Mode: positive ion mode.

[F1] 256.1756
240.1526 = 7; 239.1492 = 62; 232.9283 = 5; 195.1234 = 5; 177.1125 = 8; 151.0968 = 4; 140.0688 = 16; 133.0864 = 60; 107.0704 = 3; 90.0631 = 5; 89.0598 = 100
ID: Best structure, with high confidence: pentaethylene glycol, OCCOCCOCCOCCOCCO (C10H22O6, [M+NH4]+). Likely class: Organooxygen compounds. RT 1.0 min.
Structure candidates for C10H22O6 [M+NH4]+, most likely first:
- 0.90 pentaethylene glycol, OCCOCCOCCOCCOCCO
- 0.10 not listed
Assigned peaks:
- 239.1492 C10H23O6+ (loss of NH3)
- 195.1234 C8H19O5+ (*OCCOCCOCCOCCO)
- 177.1125 C8H17O4+ (*CCOCCOCCOCCO)
- 133.0864 C6H13O3+ (*CCOCCOCCO)
- 89.0598 C4H9O2+ (*CCOCCO)

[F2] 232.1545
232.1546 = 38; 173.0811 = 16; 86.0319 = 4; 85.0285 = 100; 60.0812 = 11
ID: CAR 4:0, C11H21NO4, [M+H]+ (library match). RT 1.1 min.
Assigned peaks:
- 232.1546 C11H22NO4+ (precursor)
- 173.0811 C8H13O4+ (loss of C3H9N)
- 85.0285 C4H5O2+
- 60.0812 C3H10N+

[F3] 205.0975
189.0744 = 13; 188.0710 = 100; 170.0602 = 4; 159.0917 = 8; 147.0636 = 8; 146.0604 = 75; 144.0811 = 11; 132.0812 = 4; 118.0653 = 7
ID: Tryptophan, C11H12N2O2, [M+H]+, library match (level 2). SMILES NC(Cc1c[nH]c2ccccc12)C(=O)O The isomer O=C(O)CNCc1c[nH]c2ccccc12 fits about as well. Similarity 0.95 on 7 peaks. RT 1.1 min.
Assigned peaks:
- 188.0710 C11H10NO2+ (loss of NH3)
- 170.0602 C11H8NO+ (loss of H2O + NH3)
- 159.0917 C10H11N2+ (loss of CH2O2)
- 146.0604 C9H8NO+ (loss of C2H5NO)
- 144.0811 C10H10N+ (loss of CH3NO2)
- 132.0812 C9H10N+ (loss of C2H3NO2)
- 118.0653 C8H8N+ (loss of C3H5NO2)

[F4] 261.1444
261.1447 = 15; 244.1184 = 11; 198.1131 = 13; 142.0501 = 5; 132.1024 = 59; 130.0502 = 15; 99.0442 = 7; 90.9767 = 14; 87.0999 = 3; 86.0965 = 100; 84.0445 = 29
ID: Level 2: gamma-Glutamylleucine | C11H20N2O5 | [M+H]+ | C(CC(C)C)(NC(=O)CCC(N)C(=O)O)C(=O)O No standard was run, so an isomer is possible. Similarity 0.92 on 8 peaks. RT 1.2 min.
Assigned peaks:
- 261.1447 C11H21N2O5+ (precursor)
- 244.1184 C11H18NO5+ (loss of NH3)
- 198.1131 C10H16NO3+ (loss of CH5NO2)
- 142.0501 C6H8NO3+
- 132.1024 C6H14NO2+
- 130.0502 C5H8NO3+
- 86.0965 C5H12N+
- 84.0445 C4H6NO+

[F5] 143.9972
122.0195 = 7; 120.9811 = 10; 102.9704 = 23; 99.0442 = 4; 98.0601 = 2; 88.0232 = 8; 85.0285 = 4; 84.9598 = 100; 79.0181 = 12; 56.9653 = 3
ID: Unknown. RT 1.2 min.

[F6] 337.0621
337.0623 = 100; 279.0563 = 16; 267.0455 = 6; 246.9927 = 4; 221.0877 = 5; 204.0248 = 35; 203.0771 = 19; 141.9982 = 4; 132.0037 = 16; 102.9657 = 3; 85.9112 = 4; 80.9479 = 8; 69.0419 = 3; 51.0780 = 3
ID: Unknown. RT 1.3 min.

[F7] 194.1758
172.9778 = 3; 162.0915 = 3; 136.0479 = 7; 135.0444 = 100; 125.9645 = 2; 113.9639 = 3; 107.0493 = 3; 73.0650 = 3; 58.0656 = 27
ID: No confident match or formula. RT 1.5 min.

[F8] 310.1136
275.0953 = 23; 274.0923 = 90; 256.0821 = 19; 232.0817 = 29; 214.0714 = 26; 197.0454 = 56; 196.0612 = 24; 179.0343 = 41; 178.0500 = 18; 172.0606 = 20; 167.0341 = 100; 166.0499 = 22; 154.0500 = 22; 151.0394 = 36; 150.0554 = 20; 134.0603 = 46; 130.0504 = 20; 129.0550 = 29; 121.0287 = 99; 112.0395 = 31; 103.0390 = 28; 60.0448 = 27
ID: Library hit: N-acetylneuraminate; C11H19NO9; [M+H]+; CC(O)=NC1C(O)CC(O)(C(=O)O)OC1C(O)C(O)CO. The isomer Aceneuramic acid (CC(=O)NC(C(O)CC(=O)C(=O)O)C(O)C(O)C(O)CO) fits about as well. RT 1.5 min.
Assigned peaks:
- 274.0923 C11H16NO7+ (loss of 2 H2O)
- 256.0821 C11H14NO6+ (loss of 3 H2O)
- 232.0817 C9H14NO6+ (loss of C2H6O3)
- 214.0714 C9H12NO5+ (loss of C2H8O4)
- 197.0454 C9H9O5+
- 196.0612 C9H10NO4+
- 179.0343 C9H7O4+
- 178.0500 C9H8NO3+
- 172.0606 C7H10NO4+
- 167.0341 C8H7O4+
- 166.0499 C8H8NO3+
- 154.0500 C7H8NO3+
- 151.0394 C8H7O3+
- 150.0554 C8H8NO2+
- 134.0603 C8H8NO+
- 130.0504 C5H8NO3+
- 121.0287 C7H5O2+
- 112.0395 C5H6NO2+
- 103.0390 C4H7O3+
- 60.0448 C2H6NO+

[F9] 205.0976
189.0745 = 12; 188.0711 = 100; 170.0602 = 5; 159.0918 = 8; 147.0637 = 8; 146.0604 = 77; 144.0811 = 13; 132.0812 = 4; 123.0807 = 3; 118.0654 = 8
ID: Neutral formula C11H12N2O2 ([M+H]+); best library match Tryptophan, SMILES c12ccccc1c(CC(N)C(=O)O)c[nH]2. Could also be O=C(O)CNCc1c[nH]c2ccccc12. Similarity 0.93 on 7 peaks. RT 1.5 min.
Assigned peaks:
- 188.0711 C11H10NO2+ (loss of NH3)
- 170.0602 C11H8NO+ (loss of H2O + NH3)
- 159.0918 C10H11N2+ (loss of CH2O2)
- 146.0604 C9H8NO+ (loss of C2H5NO)
- 144.0811 C10H10N+ (loss of CH3NO2)
- 132.0812 C9H10N+ (loss of C2H3NO2)
- 118.0654 C8H8N+ (loss of C3H5NO2)

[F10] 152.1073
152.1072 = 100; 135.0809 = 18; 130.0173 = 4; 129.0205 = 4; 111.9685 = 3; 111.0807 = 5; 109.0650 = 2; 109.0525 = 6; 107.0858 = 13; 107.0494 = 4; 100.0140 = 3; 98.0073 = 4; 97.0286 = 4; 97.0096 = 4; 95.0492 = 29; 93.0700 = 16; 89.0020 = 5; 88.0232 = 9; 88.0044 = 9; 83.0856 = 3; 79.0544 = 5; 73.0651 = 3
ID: Composition C9H14NO+; not identified further. RT 1.6 min.
Assigned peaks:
- 152.1072 C9H14NO+ (precursor)
- 135.0809 C9H11O+ (loss of NH3)
- 111.0807 C7H11O+ (loss of C2H3N)
- 109.0650 C7H9O+ (loss of C2H5N)
- 109.0525 C6H7NO+•
- 107.0858 C8H11+ (loss of CH3NO)
- 107.0494 C7H7O+ (loss of C2H7N)
- 95.0492 C6H7O+ (loss of C3H7N)
- 93.0700 C7H9+ (loss of C2H5NO)
- 83.0856 C6H11+ (loss of C3H3NO)
- 79.0544 C6H7+ (loss of C3H7NO)
- 73.0651 C4H9O+ (loss of C5H5N)

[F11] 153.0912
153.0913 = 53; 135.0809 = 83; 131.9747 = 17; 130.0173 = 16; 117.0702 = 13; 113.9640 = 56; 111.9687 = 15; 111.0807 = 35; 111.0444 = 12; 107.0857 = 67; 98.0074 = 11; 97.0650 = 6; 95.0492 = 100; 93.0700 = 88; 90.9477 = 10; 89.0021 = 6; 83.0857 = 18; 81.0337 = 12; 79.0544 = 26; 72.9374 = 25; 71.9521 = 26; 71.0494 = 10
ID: Composition C9H13O2+; not identified further. RT 1.6 min.
Assigned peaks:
- 153.0913 C9H13O2+ (precursor)
- 135.0809 C9H11O+ (loss of H2O)
- 117.0702 C9H9+ (loss of 2 H2O)
- 111.0807 C7H11O+ (loss of C2H2O)
- 111.0444 C6H7O2+ (loss of C3H6)
- 107.0857 C8H11+ (loss of CH2O2)
- 97.0650 C6H9O+ (loss of C3H4O)
- 95.0492 C6H7O+ (loss of C3H6O)
- 93.0700 C7H9+ (loss of C2H4O2)
- 83.0857 C6H11+ (loss of C3H2O2)
- 81.0337 C5H5O+ (loss of C4H8O)
- 79.0544 C6H7+ (loss of C3H6O2)
- 71.0494 C4H7O+ (loss of C5H6O)

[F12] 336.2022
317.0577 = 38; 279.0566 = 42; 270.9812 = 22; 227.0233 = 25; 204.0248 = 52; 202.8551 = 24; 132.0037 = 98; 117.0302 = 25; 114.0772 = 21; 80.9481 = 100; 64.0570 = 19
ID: Not annotated. RT 1.6 min.

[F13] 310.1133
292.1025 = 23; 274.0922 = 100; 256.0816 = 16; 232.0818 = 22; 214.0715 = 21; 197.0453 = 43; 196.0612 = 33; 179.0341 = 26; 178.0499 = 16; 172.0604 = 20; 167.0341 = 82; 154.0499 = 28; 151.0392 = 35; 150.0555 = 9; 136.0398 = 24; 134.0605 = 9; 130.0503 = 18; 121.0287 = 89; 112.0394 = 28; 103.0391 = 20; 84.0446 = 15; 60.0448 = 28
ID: N-acetylneuraminate, C11H19NO9, [M+H]+, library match (level 2). SMILES C(O)C(O)C(O)C1OC(O)(C(=O)O)CC(O)C1N=C(C)O Ambiguous: Aceneuramic acid (CC(=O)NC(C(O)CC(=O)C(=O)O)C(O)C(O)C(O)CO) fits too. RT 1.7 min.
Assigned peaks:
- 292.1025 C11H18NO8+ (loss of H2O)
- 274.0922 C11H16NO7+ (loss of 2 H2O)
- 256.0816 C11H14NO6+ (loss of 3 H2O)
- 232.0818 C9H14NO6+ (loss of C2H6O3)
- 214.0715 C9H12NO5+ (loss of C2H8O4)
- 197.0453 C9H9O5+
- 196.0612 C9H10NO4+
- 179.0341 C9H7O4+
- 178.0499 C9H8NO3+
- 172.0604 C7H10NO4+
- 167.0341 C8H7O4+
- 154.0499 C7H8NO3+
- 151.0392 C8H7O3+
- 150.0555 C8H8NO2+
- 136.0398 C7H6NO2+
- 134.0605 C8H8NO+
- 130.0503 C5H8NO3+
- 121.0287 C7H5O2+
- 112.0394 C5H6NO2+
- 103.0391 C4H7O3+
- 84.0446 C4H6NO+
- 60.0448 C2H6NO+

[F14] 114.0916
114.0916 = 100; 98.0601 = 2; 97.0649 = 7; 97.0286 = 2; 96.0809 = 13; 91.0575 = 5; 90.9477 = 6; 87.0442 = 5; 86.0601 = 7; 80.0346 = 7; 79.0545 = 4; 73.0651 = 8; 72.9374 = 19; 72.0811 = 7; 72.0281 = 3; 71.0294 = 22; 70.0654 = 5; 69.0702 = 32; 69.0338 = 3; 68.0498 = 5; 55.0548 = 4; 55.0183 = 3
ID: Composition C6H12NO+; not identified further. RT 1.7 min.
Structure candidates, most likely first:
- 0.24 Caprolactam, OC1=NCCCCC1 as [M+H]+
- 0.10 Aminocaproic acid, NCCCCCC(=O)O as [M+H-H2O]+
- 0.66 not listed
Assigned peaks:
- 114.0916 C6H12NO+ (precursor)
- 98.0601 C5H8NO+ (loss of CH4)
- 97.0649 C6H9O+ (loss of NH3)
- 96.0809 C6H10N+ (loss of H2O)
- 86.0601 C4H8NO+ (loss of C2H4)
- 79.0545 C6H7+ (loss of H2O + NH3)
- 73.0651 C4H9O+ (loss of C2H3N)
- 72.0811 C4H10N+ (loss of C2H2O)
- 70.0654 C4H8N+ (loss of C2H4O)
- 69.0702 C5H9+ (loss of CH3NO)
- 69.0338 C4H5O+ (loss of C2H7N)
- 68.0498 C4H6N+ (loss of C2H6O)
- 55.0548 C4H7+ (loss of C2H5NO)
- 55.0183 C3H3O+ (loss of C3H9N)

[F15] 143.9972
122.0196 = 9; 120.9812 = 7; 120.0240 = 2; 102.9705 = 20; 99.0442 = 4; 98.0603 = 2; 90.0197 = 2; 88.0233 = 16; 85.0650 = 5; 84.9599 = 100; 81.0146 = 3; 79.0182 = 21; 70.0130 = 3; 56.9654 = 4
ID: No annotation. RT 1.8 min.

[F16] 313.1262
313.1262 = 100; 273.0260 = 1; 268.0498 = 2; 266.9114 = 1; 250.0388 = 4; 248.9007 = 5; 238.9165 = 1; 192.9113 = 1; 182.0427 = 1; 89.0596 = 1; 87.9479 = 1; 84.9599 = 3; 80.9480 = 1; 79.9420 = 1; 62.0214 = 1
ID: Unknown. RT 1.8 min.

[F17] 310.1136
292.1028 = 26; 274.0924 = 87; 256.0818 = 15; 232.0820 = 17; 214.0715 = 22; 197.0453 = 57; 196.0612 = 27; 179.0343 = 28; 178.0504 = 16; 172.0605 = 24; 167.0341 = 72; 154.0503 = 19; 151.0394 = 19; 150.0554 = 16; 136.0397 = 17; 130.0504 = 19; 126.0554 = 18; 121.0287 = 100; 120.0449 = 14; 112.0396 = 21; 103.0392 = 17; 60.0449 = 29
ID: Level 2: N-acetylneuraminate | C11H19NO9 | [M+H]+ | CC(O)=NC1C(O)CC(O)(C(=O)O)OC1C(O)C(O)CO Ambiguous: Aceneuramic acid (CC(=O)NC(C(O)CC(=O)C(=O)O)C(O)C(O)C(O)CO) fits too. RT 1.8 min.
Assigned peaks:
- 292.1028 C11H18NO8+ (loss of H2O)
- 274.0924 C11H16NO7+ (loss of 2 H2O)
- 256.0818 C11H14NO6+ (loss of 3 H2O)
- 232.0820 C9H14NO6+ (loss of C2H6O3)
- 214.0715 C9H12NO5+ (loss of C2H8O4)
- 197.0453 C9H9O5+
- 196.0612 C9H10NO4+
- 179.0343 C9H7O4+
- 178.0504 C9H8NO3+
- 172.0605 C7H10NO4+
- 167.0341 C8H7O4+
- 154.0503 C7H8NO3+
- 151.0394 C8H7O3+
- 150.0554 C8H8NO2+
- 136.0397 C7H6NO2+
- 130.0504 C5H8NO3+
- 126.0554 C6H8NO2+
- 121.0287 C7H5O2+
- 120.0449 C7H6NO+
- 112.0396 C5H6NO2+
- 103.0392 C4H7O3+
- 60.0449 C2H6NO+

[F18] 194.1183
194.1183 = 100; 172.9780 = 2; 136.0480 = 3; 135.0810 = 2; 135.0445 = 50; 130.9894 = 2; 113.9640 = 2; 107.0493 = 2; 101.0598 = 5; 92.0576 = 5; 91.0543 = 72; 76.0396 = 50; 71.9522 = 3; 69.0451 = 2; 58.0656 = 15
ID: Composition C11H16NO2+; not identified further. RT 1.9 min.
Assigned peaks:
- 194.1183 C11H16NO2+ (precursor)
- 135.0445 C8H7O2+ (loss of C3H9N)
- 101.0598 C5H9O2+ (loss of C6H7N)
- 91.0543 C7H7+
- 76.0396 C2H6NO2+
- 58.0656 C3H8N+

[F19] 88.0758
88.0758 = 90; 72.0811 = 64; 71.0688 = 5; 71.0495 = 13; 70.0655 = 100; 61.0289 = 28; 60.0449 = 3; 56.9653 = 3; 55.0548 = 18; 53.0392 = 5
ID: Composition C4H10NO+; not identified further. May be an in-source fragment. RT 1.9 min.
Assigned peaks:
- 88.0758 C4H10NO+ (precursor)
- 71.0495 C4H7O+ (loss of NH3)
- 70.0655 C4H8N+ (loss of H2O)
- 53.0392 C4H5+ (loss of H2O + NH3)

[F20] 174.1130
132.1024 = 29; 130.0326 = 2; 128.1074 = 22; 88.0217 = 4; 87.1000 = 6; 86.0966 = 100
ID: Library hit: N-acetyl-l-leucine; C8H15NO3; [M+H]+; CC(=O)NC(CC(C)C)C(=O)O. A positional isomer or stereoisomer could give the same spectrum. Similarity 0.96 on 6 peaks. RT 2.0 min.
Assigned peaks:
- 132.1024 C6H14NO2+ (loss of C2H2O)
- 128.1074 C7H14NO+ (loss of CH2O2)
- 86.0966 C5H12N+ (loss of C3H4O3)

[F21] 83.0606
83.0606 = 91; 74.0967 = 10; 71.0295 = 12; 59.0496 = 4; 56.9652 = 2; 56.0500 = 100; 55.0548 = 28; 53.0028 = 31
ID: Ion C4H7N2+, likely [M+H]+ of C4H6N2; structure open. RT 2.0 min.
Structure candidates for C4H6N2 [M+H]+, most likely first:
- 0.48 Fomepizole, Cc1cn[nH]c1
- 0.06 4-methylimidazole, Cc1cnc[nH]1
- 0.46 not listed
Assigned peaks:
- 83.0606 C4H7N2+ (precursor)
- 56.0500 C3H6N+ (loss of HCN)

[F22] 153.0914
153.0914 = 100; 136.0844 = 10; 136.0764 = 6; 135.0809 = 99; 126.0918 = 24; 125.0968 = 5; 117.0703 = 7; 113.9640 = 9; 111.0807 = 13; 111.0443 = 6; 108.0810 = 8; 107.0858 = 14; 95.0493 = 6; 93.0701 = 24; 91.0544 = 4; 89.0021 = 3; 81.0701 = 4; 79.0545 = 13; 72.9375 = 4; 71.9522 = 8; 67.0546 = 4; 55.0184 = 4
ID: Composition C9H13O2+; not identified further. RT 2.0 min.
Assigned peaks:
- 153.0914 C9H13O2+ (precursor)
- 135.0809 C9H11O+ (loss of H2O)
- 125.0968 C8H13O+ (loss of CO)
- 117.0703 C9H9+ (loss of 2 H2O)
- 111.0807 C7H11O+ (loss of C2H2O)
- 111.0443 C6H7O2+ (loss of C3H6)
- 107.0858 C8H11+ (loss of CH2O2)
- 95.0493 C6H7O+ (loss of C3H6O)
- 93.0701 C7H9+ (loss of C2H4O2)
- 81.0701 C6H9+ (loss of C3H4O2)
- 79.0545 C6H7+ (loss of C3H6O2)
- 67.0546 C5H7+ (loss of C4H6O2)

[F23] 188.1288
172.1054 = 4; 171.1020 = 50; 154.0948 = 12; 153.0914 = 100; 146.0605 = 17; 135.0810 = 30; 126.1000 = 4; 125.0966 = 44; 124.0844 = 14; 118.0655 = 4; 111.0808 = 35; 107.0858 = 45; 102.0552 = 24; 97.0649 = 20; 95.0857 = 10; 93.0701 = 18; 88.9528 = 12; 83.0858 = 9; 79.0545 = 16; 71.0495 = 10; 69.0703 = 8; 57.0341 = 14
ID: Composition C9H18NO3+; not identified further. RT 2.0 min.
Assigned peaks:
- 171.1020 C9H15O3+ (loss of NH3)
- 153.0914 C9H13O2+ (loss of H2O + NH3)
- 135.0810 C9H11O+ (loss of 2 H2O + NH3)
- 125.0966 C8H13O+ (loss of CH5NO2)
- 111.0808 C7H11O+ (loss of C2H7NO2)
- 107.0858 C8H11+ (loss of CH7NO3)
- 97.0649 C6H9O+ (loss of C3H9NO2)
- 95.0857 C7H11+ (loss of C2H7NO3)
- 93.0701 C7H9+ (loss of C2H9NO3)
- 83.0858 C6H11+
- 79.0545 C6H7+
- 71.0495 C4H7O+
- 69.0703 C5H9+
- 57.0341 C3H5O+

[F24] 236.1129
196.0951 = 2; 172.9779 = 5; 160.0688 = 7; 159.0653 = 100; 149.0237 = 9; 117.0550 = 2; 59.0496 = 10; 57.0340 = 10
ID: Ion C9H18NO6+, likely [M+NH4]+ of C9H14O6; structure open. RT 2.1 min.
Structure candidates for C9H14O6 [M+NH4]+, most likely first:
- 0.24 1,1-diacetyloxypropan-2-yl acetate, CC(=O)OC(C)C(OC(C)=O)OC(C)=O
- 0.21 triacetin, CC(=O)OCC(COC(C)=O)OC(C)=O
- 0.05 3,3-diacetyloxypropyl acetate, CC(=O)OCCC(OC(C)=O)OC(C)=O
- 0.50 not listed
Assigned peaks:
- 159.0653 C7H11O4+ (loss of C2H7NO2)
- 59.0496 C3H7O+
- 57.0340 C3H5O+

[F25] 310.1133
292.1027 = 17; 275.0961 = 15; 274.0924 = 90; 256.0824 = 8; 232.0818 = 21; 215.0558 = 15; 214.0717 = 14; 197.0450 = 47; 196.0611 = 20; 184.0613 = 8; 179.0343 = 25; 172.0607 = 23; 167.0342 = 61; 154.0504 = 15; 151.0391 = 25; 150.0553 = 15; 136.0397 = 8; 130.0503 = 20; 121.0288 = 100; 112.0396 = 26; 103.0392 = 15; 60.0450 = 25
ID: N-acetylneuraminate, C11H19NO9, [M+H]+, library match (level 2). SMILES CC(O)=NC1C(O)CC(O)(C(=O)O)OC1C(O)C(O)CO Could also be Aceneuramic acid (CC(=O)NC(C(O)CC(=O)C(=O)O)C(O)C(O)C(O)CO). RT 2.2 min.
Assigned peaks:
- 292.1027 C11H18NO8+ (loss of H2O)
- 274.0924 C11H16NO7+ (loss of 2 H2O)
- 256.0824 C11H14NO6+ (loss of 3 H2O)
- 232.0818 C9H14NO6+ (loss of C2H6O3)
- 215.0558 C9H11O6+ (loss of C2H9NO3)
- 214.0717 C9H12NO5+ (loss of C2H8O4)
- 197.0450 C9H9O5+
- 196.0611 C9H10NO4+
- 184.0613 C8H10NO4+
- 179.0343 C9H7O4+
- 172.0607 C7H10NO4+
- 167.0342 C8H7O4+
- 154.0504 C7H8NO3+
- 151.0391 C8H7O3+
- 150.0553 C8H8NO2+
- 136.0397 C7H6NO2+
- 130.0503 C5H8NO3+
- 121.0288 C7H5O2+
- 112.0396 C5H6NO2+
- 103.0392 C4H7O3+
- 60.0450 C2H6NO+

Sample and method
Species: Mus musculus
Instrument: Q Exactive
Material: blood plasma
Time: 10 weeks
Project: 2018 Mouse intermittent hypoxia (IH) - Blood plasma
Keywords: intermittent hypoxia, Blood plasma
